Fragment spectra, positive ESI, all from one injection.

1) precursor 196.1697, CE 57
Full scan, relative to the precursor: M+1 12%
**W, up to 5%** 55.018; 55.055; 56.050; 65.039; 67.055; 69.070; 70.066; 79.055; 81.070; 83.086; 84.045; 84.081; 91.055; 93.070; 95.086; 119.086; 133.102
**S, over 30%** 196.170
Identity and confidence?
Ion C12H22NO+, likely [M+H]+ of C12H21NO; structure open. Confidence 0.75. Observed at 3.7 min.
Candidates for C12H21NO [M+H]+, with the chance of each: 16% 5-[(E)-oct-1-enyl]pyrrolidin-2-one, CCCCCCC=CC1CCC(=O)N1 | 84% not listed

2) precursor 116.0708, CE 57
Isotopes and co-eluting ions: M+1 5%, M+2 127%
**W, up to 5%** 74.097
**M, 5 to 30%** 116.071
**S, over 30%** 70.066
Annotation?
The ion is C5H10NO2+. Likely class: Carboxylic acids and derivatives. May be an in-source fragment. Confidence 1.00. Observed at 3.8 min.

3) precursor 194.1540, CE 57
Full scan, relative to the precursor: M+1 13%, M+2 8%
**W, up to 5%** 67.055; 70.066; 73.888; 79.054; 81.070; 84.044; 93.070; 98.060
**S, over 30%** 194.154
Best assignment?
Ion C12H20NO+, likely [M+H]+ of C12H19NO; structure open. Confidence 0.70. Observed at 3.8 min.

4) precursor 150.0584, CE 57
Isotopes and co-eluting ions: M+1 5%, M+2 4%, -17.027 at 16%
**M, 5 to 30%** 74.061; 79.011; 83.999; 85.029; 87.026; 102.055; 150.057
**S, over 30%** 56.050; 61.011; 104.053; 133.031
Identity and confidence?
Level 2: Methionine | C5H11NO2S | [M+H]+ | C(CC(N)C(=O)O)SC. Observed at 3.7 min.

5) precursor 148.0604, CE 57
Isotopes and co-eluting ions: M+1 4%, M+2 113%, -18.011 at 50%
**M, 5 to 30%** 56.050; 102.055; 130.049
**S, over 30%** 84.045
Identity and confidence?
[M+H]+ of C5H9NO4: glutamic acid, NC(CCC(=O)O)C(=O)O. Likely class: Carboxylic acids and derivatives. Confidence 0.93. Observed at 3.8 min.
Candidates for C5H9NO4 [M+H]+, with the chance of each: 93% glutamic acid, NC(CCC(=O)O)C(=O)O | 7% not listed

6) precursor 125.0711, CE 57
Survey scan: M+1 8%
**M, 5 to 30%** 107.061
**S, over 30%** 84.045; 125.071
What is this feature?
The ion is C6H9N2O+. Likely class: Diazines. Confidence 1.00. Observed at 3.8 min.

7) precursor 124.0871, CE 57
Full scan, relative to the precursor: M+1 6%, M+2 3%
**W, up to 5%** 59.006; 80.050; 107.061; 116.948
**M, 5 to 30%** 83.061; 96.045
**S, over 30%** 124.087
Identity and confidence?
The ion is C6H10N3+. Confidence 0.98. Observed at 3.8 min.

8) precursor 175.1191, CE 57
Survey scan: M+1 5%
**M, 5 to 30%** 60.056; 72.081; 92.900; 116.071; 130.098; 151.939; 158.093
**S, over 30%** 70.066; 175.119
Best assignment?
Putatively Arginine (C6H14N4O2, [M+H]+): N=C(N)NCCCC(N)C(=O)O. Observed at 3.8 min.

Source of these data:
Acquired on: Thermo Q Exactive HF hybrid Orbitrap
Dose: 20 µM
Run type: medium control
Medium: Brain Heart Infusion
Treatment: Metoclopramidehydrochloride
Material: bacterial growth medium
Sample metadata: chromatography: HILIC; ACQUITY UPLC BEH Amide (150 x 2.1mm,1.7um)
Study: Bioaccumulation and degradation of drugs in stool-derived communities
